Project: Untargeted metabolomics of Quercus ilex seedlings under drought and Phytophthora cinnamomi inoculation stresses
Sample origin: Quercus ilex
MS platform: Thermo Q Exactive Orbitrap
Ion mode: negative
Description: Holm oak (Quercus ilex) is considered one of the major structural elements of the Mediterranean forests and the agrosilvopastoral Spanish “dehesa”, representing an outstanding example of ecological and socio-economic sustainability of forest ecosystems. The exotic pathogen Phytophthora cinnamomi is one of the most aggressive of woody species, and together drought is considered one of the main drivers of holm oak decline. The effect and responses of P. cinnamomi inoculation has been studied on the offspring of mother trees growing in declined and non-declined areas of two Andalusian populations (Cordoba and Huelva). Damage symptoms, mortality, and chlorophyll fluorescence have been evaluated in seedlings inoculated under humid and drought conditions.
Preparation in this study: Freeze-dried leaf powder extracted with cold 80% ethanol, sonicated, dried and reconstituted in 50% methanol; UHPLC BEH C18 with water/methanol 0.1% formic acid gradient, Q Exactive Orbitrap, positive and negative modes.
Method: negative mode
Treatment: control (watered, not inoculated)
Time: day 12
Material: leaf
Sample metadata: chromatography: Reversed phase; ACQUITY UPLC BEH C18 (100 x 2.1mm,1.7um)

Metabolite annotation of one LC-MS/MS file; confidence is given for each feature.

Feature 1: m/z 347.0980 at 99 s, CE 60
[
mz:290.9139 int:53
mz:149.0238 int:57 (C8H5O3- (loss of C6H14O7))
mz:139.0401 int:119 (C7H7O3-)
mz:139.0227 int:62
mz:138.0325 int:383 (C7H6O3-•)
mz:138.0214 int:75
mz:124.0166 int:129 (C6H4O3-•)
mz:123.0089 int:1000
mz:95.0333 int:78
mz:95.0137 int:224 (C5H3O2-)
mz:94.0299 int:128
mz:78.9591 int:84
mz:71.0137 int:53 (C3H3O2-)
]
Likely formula C13H18O8 ([M+HCOO]-, ion C14H19O10-). Class: Organooxygen compounds. Estimated probability 0.97.
Possible structures for C13H18O8 [M+HCOO]- (probability): 0.12 Tachioside, COc1cc(OC2OC(CO)C(O)C(O)C2O)ccc1O; 0.03 Methoxybenzenediol + O-Hex, COc1cc(O)ccc1OC1OC(CO)C(O)C(O)C1O; 0.85 something else

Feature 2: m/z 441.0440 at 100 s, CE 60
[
mz:343.0673 int:57 (C14H15O10- (loss of H3PO4))
mz:191.0564 int:1000 (C7H11O6-)
mz:169.0149 int:30
mz:127.0405 int:42 (C6H7O3-)
mz:125.0241 int:21
mz:109.0298 int:22
mz:96.9697 int:26
mz:96.9600 int:168
mz:93.0345 int:90 (C6H5O-)
mz:87.0090 int:45 (C3H3O3-)
mz:85.0296 int:184 (C4H5O2-)
mz:78.9591 int:42 (O3P-)
mz:71.0139 int:29
mz:67.0190 int:22
mz:59.0138 int:30
]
Best formula C14H19O14P as [M-H]-; not identified further.

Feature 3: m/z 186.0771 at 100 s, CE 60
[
mz:186.0774 int:1000 (C8H12NO4- (precursor))
mz:180.0113 int:51
mz:142.0871 int:82 (C7H12NO2- (loss of CO2))
mz:84.0455 int:297 (C4H6NO- (loss of C4H6O3))
]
Likely formula C8H13NO4 ([M-H]-, ion C8H12NO4-). Estimated probability 0.93.

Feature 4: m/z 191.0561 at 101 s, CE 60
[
mz:191.0564 int:1000 (C7H11O6- (precursor))
mz:129.0192 int:27
mz:127.0401 int:59 (C6H7O3- (loss of CH2O2 + H2O))
mz:111.0453 int:31 (C6H7O2- (loss of CH4O4))
mz:111.0088 int:438
mz:109.0296 int:40 (C6H5O2- (loss of CH6O4))
mz:108.0218 int:17
mz:102.9490 int:37
mz:99.0452 int:25 (C5H7O2- (loss of C2H4O4))
mz:93.0346 int:179 (C6H5O- (loss of CH6O5))
mz:87.0088 int:386 (C3H3O3- (loss of C4H8O3))
mz:85.0296 int:660 (C4H5O2- (loss of C3H6O4))
mz:83.0502 int:21 (C5H7O- (loss of C2H4O5))
mz:81.0345 int:37 (C5H5O- (loss of C2H6O5))
mz:73.0295 int:29 (C3H5O2- (loss of C4H6O4))
mz:71.0139 int:44 (C3H3O2- (loss of C4H8O4))
mz:69.0348 int:32 (C4H5O- (loss of C3H6O5))
mz:67.0190 int:85 (C4H3O- (loss of C3H8O5))
mz:59.0139 int:123 (C2H3O2- (loss of C5H8O4))
mz:58.9589 int:30
mz:57.0346 int:66 (C3H5O- (loss of C4H6O5))
]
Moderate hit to Quinic acid, O=C(O)C1(O)CC(O)C(O)C(O)C1; C7H12O6 as [M-H]-. The formula is firmer than the structure. Compound class: Organic oxygen compounds > Organooxygen compounds. Possibly an in-source product of 2.

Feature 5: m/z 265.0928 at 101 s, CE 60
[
mz:265.0929 int:680 (C10H17O8- (precursor))
mz:182.8080 int:38
mz:152.9044 int:67
mz:119.0354 int:110 (C4H7O4- (loss of C6H10O4))
mz:117.9135 int:37
mz:113.0248 int:90 (C5H5O3- (loss of C5H12O5))
mz:103.0401 int:372 (C4H7O3- (loss of C6H10O5))
mz:101.0244 int:125 (C4H5O3- (loss of C6H12O5))
mz:95.0139 int:38
mz:89.0246 int:242 (C3H5O3- (loss of C7H12O5))
mz:85.0296 int:308 (C4H5O2- (loss of C6H12O6))
mz:78.9591 int:150
mz:75.0087 int:42 (C2H3O3- (loss of C8H14O5))
mz:71.0139 int:367 (C3H3O2- (loss of C7H14O6))
mz:66.9989 int:28
mz:59.0139 int:1000 (C2H3O2-)
mz:57.0345 int:91 (C3H5O-)
mz:54.0539 int:29
]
Composition C10H17O8-; not identified further. Class: Organooxygen compounds. Estimated probability 1.00.

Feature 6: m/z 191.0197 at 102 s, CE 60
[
mz:191.0207 int:77 (C6H7O7- (precursor))
mz:173.0457 int:38
mz:171.0302 int:20
mz:129.0194 int:28 (C5H5O4- (loss of CH2O3))
mz:127.0402 int:88
mz:111.0452 int:45
mz:111.0088 int:598 (C5H3O3- (loss of CH4O4))
mz:109.0295 int:68
mz:108.0217 int:21
mz:102.9490 int:72
mz:99.0452 int:35
mz:93.0347 int:282
mz:87.0088 int:540 (C3H3O3- (loss of C3H4O4))
mz:85.0296 int:1000 (C4H5O2- (loss of C2H2O5))
mz:83.0504 int:47
mz:81.0347 int:41
mz:73.0294 int:35
mz:71.0139 int:74
mz:69.0347 int:47
mz:67.0190 int:101 (C4H3O- (loss of C2H4O6))
mz:59.0139 int:198 (C2H3O2- (loss of C4H4O5))
mz:58.9590 int:39
mz:57.0346 int:96 (C3H5O- (loss of C3H2O6))
]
Formula C6H8O7, ion [M-H]-. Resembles Citric acid (O=C(O)CC(O)(CC(=O)O)C(=O)O) but not peak for peak; possibly an isomer. Compound class: Organic acids and derivatives / Carboxylic acids and derivatives.

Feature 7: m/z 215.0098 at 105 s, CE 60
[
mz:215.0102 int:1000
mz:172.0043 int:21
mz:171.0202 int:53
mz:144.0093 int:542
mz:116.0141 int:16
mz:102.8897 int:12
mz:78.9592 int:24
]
Likely formula C10H4N2O4 ([M-H]-, ion C10H3N2O4-). Estimated probability 0.99.
Possible structures for C10H4N2O4 [M-H]- (probability): 0.49 pyrrolo[3,4-f]isoindole-1,3,5,7-tetrone, O=c1[nH]c(=O)c2cc3c(=O)[nH]c(=O)c3cc12; 0.11 pyrrolo[3,4-e]isoindole-1,3,6,8-tetrone, O=c1[nH]c(=O)c2c1ccc1c(=O)[nH]c(=O)c12; 0.04 3,5-diiminofuro[3,4-f][2]benzofuran-1,7-dione, N=c1oc(=O)c2cc3c(=O)oc(=N)c3cc12; 0.36 something else

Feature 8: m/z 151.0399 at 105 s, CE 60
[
mz:151.0402 int:988 (C8H7O3- (precursor))
mz:123.0454 int:1000 (C7H7O2- (loss of CO))
mz:122.0373 int:580 (C7H6O2-•)
mz:110.8946 int:48
mz:108.0216 int:155 (C6H4O2-•)
mz:105.0346 int:68 (C7H5O- (loss of CH2O2))
mz:59.9985 int:44
mz:59.0138 int:46 (C2H3O2- (loss of C6H4O))
]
Composition C8H7O3-; not identified further. Estimated probability 1.00.

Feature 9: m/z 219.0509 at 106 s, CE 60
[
mz:173.0456 int:482 (C7H9O5- (loss of CH2O2))
mz:93.0347 int:1000 (C6H5O- (loss of C2H6O6))
mz:85.0294 int:182 (C4H5O2- (loss of C4H6O5))
mz:80.9631 int:251
mz:78.9592 int:463
mz:71.0137 int:261 (C3H3O2- (loss of C5H8O5))
mz:67.0190 int:402 (C4H3O- (loss of C4H8O6))
mz:61.9564 int:135
]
Composition C8H11O7-; not identified further. Estimated probability 0.99.

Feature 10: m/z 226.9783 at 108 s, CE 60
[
mz:180.9223 int:25
mz:136.9322 int:57
mz:112.9857 int:290 (C2F3O2- (loss of C2HF3O2))
mz:78.9591 int:160
mz:68.9958 int:1000 (CF3- (loss of C3HF3O4))
]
Composition C4HF6O4-; not identified further. Class: Carboxylic acids and derivatives. Estimated probability 0.98.

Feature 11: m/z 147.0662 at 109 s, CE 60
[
mz:147.0665 int:877 (C6H11O4- (precursor))
mz:139.8974 int:67
mz:103.0402 int:438 (C4H7O3- (loss of C2H4O))
mz:102.9491 int:104
mz:101.0608 int:96 (C5H9O2- (loss of CH2O2))
mz:101.0245 int:84 (C4H5O3- (loss of C2H6O))
mz:99.0088 int:802 (C4H3O3- (loss of C2H8O))
mz:90.9337 int:63
mz:87.9251 int:82
mz:85.0296 int:1000 (C4H5O2- (loss of C2H6O2))
mz:78.9592 int:359
mz:73.0296 int:68 (C3H5O2- (loss of C3H6O2))
mz:71.0501 int:84 (C4H7O- (loss of C2H4O3))
mz:71.0139 int:754 (C3H3O2- (loss of C3H8O2))
mz:59.0138 int:292 (C2H3O2- (loss of C4H8O2))
mz:58.9588 int:178
mz:57.0345 int:223 (C3H5O- (loss of C3H6O3))
]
Composition C6H11O4-; not identified further. Estimated probability 1.00.

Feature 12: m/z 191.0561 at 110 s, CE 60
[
mz:191.0563 int:1000 (C7H11O6- (precursor))
mz:173.0459 int:14 (C7H9O5- (loss of H2O))
mz:171.0298 int:14
mz:129.0193 int:14
mz:127.0402 int:65 (C6H7O3- (loss of CH2O2 + H2O))
mz:111.0453 int:31 (C6H7O2- (loss of CH4O4))
mz:111.0089 int:281
mz:109.0296 int:46 (C6H5O2- (loss of CH6O4))
mz:108.0219 int:12
mz:102.9489 int:51
mz:99.0450 int:26 (C5H7O2- (loss of C2H4O4))
mz:93.0346 int:164 (C6H5O- (loss of CH6O5))
mz:87.0088 int:292 (C3H3O3- (loss of C4H8O3))
mz:85.0296 int:609 (C4H5O2- (loss of C3H6O4))
mz:83.0501 int:22 (C5H7O- (loss of C2H4O5))
mz:81.0345 int:28 (C5H5O- (loss of C2H6O5))
mz:73.0296 int:29 (C3H5O2- (loss of C4H6O4))
mz:71.0139 int:46 (C3H3O2- (loss of C4H8O4))
mz:69.0345 int:25 (C4H5O- (loss of C3H6O5))
mz:67.0189 int:56 (C4H3O- (loss of C3H8O5))
mz:59.0139 int:93 (C2H3O2- acetate or sugar cross-ring ion)
mz:58.9589 int:22
mz:57.0346 int:52 (C3H5O- (loss of C4H6O5))
]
Putatively Quinic acid (C7H12O6, [M-H]-): O=C(O)C1(O)CC(O)C(O)C(O)C1. Class: Organic oxygen compounds / Organooxygen compounds.

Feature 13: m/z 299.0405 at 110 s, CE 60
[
mz:296.2966 int:92
mz:233.9678 int:91
mz:219.0301 int:248 (C11H7O5- (loss of CH4O4))
mz:207.0311 int:122 (C10H7O5- (loss of C2H4O4))
mz:197.0461 int:373 (C9H9O5- (loss of C3H2O4))
mz:195.0301 int:258 (C9H7O5- (loss of C3H4O4))
mz:180.1892 int:94
mz:179.0361 int:103
mz:177.0198 int:175 (C9H5O4- (loss of C3H6O5))
mz:167.0351 int:232 (C8H7O4- (loss of C4H4O5))
mz:165.0196 int:730 (C8H5O4- (loss of C4H6O5))
mz:151.0403 int:171 (C8H7O3- (loss of C4H4O6))
mz:149.0257 int:84
mz:139.0406 int:174 (C7H7O3- (loss of C5H4O6))
mz:138.0325 int:139 (C7H6O3-•)
mz:137.0247 int:794 (C7H5O3- (loss of C5H6O6))
mz:132.1667 int:85
mz:125.0244 int:402 (C6H5O3- (loss of C6H6O6))
mz:123.0458 int:123 (C7H7O2- (loss of C5H4O7))
mz:123.0086 int:100
mz:109.0297 int:1000 (C6H5O2- (loss of C6H6O7))
mz:103.0256 int:79
mz:95.0144 int:92 (C5H3O2-)
mz:93.0346 int:193 (C6H5O-)
mz:90.9314 int:76
mz:78.9591 int:305
mz:75.0088 int:132 (C2H3O3-)
mz:74.9913 int:96
mz:71.0139 int:139 (C3H3O2-)
]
Likely formula C12H12O9 ([M-H]-, ion C12H11O9-). Estimated probability 0.98.

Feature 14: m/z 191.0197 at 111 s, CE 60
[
mz:191.0212 int:59 (C6H7O7- (precursor))
mz:173.0457 int:38
mz:171.0299 int:25
mz:146.8989 int:21
mz:129.0193 int:25 (C5H5O4- (loss of CH2O3))
mz:127.0403 int:89
mz:111.0452 int:56
mz:111.0088 int:558 (C5H3O3- (loss of CH4O4))
mz:109.0296 int:64
mz:102.9488 int:89
mz:99.0451 int:40
mz:93.0346 int:261
mz:87.0088 int:544 (C3H3O3- (loss of C3H4O4))
mz:85.0296 int:1000 (C4H5O2- (loss of C2H2O5))
mz:83.0502 int:48
mz:81.0346 int:62
mz:73.0293 int:34
mz:71.0139 int:57
mz:69.0347 int:58
mz:67.0190 int:109 (C4H3O- (loss of C2H4O6))
mz:59.0139 int:150 (C2H3O2- (loss of C4H4O5))
mz:58.9590 int:55
mz:57.0345 int:81 (C3H5O- (loss of C3H2O6))
]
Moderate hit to Citric acid, C(=O)(O)CC(O)(CC(=O)O)C(=O)O; C6H8O7 as [M-H]-. The formula is firmer than the structure.

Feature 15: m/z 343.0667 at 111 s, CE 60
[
mz:343.0663 int:43 (C14H15O10- (precursor))
mz:221.8778 int:29
mz:191.9011 int:25
mz:191.0565 int:269 (C7H11O6- (loss of C7H4O4))
mz:173.0454 int:295 (C7H9O5- (loss of C7H6O5))
mz:169.0144 int:986 (C7H5O5- (loss of C7H10O5))
mz:155.0359 int:34
mz:137.0240 int:38
mz:130.9866 int:26
mz:127.0563 int:27
mz:125.0245 int:1000 (C6H5O3-)
mz:124.0165 int:66
mz:111.0452 int:54 (C6H7O2-)
mz:109.0293 int:36
mz:107.0139 int:274
mz:97.0295 int:65 (C5H5O2-)
mz:93.0346 int:337 (C6H5O-)
mz:87.0088 int:30
mz:85.0297 int:179 (C4H5O2-)
mz:79.0191 int:29
mz:78.9590 int:51
mz:78.0113 int:24
mz:76.0802 int:26
mz:69.0346 int:71 (C4H5O-)
mz:67.0191 int:50 (C4H3O-)
mz:59.0139 int:45 (C2H3O2-)
mz:57.0474 int:21
]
Composition C14H15O10-; not identified further. Class: Organooxygen compounds. Estimated probability 1.00.

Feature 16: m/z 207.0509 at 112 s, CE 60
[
mz:178.9049 int:277
mz:177.0200 int:188
mz:162.9834 int:410
mz:161.0459 int:1000 (C6H9O5- (loss of CH2O2))
mz:118.9932 int:546
mz:111.0642 int:170
mz:99.0445 int:172 (C5H7O2- (loss of C2H4O5))
mz:85.0295 int:358 (C4H5O2- (loss of C3H6O5))
mz:78.9591 int:328
mz:75.0031 int:490
mz:73.0296 int:886 (C3H5O2- (loss of C4H6O5))
mz:71.0139 int:429 (C3H3O2- (loss of C4H8O5))
mz:66.0678 int:133
mz:60.0821 int:138
mz:59.0275 int:127
mz:59.0139 int:450 (C2H3O2- (loss of C5H8O5))
]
Composition C7H11O7-; not identified further. Estimated probability 1.00.

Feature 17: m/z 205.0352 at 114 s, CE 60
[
mz:194.9173 int:29
mz:182.9503 int:34
mz:176.9075 int:506
mz:160.9126 int:289
mz:143.0353 int:110 (C6H7O4- (loss of CH2O3))
mz:125.0246 int:99 (C6H5O3- (loss of CH4O4))
mz:111.0089 int:1000 (C5H3O3- (loss of C2H6O4))
mz:99.0451 int:58 (C5H7O2- (loss of C2H2O5))
mz:87.0089 int:595 (C3H3O3- (loss of C4H6O4))
mz:78.9591 int:438
mz:73.0296 int:65 (C3H5O2- (loss of C4H4O5))
mz:67.0190 int:184 (C4H3O- (loss of C3H6O6))
mz:62.9639 int:45
mz:59.0137 int:58 (C2H3O2- (loss of C5H6O5))
mz:57.0344 int:28
]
Likely formula C7H10O7 ([M-H]-, ion C7H9O7-). Class: Carboxylic acids and derivatives. Estimated probability 1.00.
Possible structures for C7H10O7 [M-H]- (probability): 0.10 2-hydroxy-2-(2-methoxy-2-oxoethyl)butanedioic acid, COC(=O)CC(O)(CC(=O)O)C(=O)O; 0.90 something else

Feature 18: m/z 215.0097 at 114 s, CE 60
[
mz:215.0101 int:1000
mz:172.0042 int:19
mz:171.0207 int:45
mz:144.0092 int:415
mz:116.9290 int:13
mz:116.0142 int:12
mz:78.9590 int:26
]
Likely formula C10H4N2O4 ([M-H]-, ion C10H3N2O4-). Estimated probability 0.99.
Possible structures for C10H4N2O4 [M-H]- (probability): 0.49 pyrrolo[3,4-f]isoindole-1,3,5,7-tetrone, O=c1[nH]c(=O)c2cc3c(=O)[nH]c(=O)c3cc12; 0.11 pyrrolo[3,4-e]isoindole-1,3,6,8-tetrone, O=c1[nH]c(=O)c2c1ccc1c(=O)[nH]c(=O)c12; 0.04 3,5-diiminofuro[3,4-f][2]benzofuran-1,7-dione, N=c1oc(=O)c2cc3c(=O)oc(=N)c3cc12; 0.36 something else
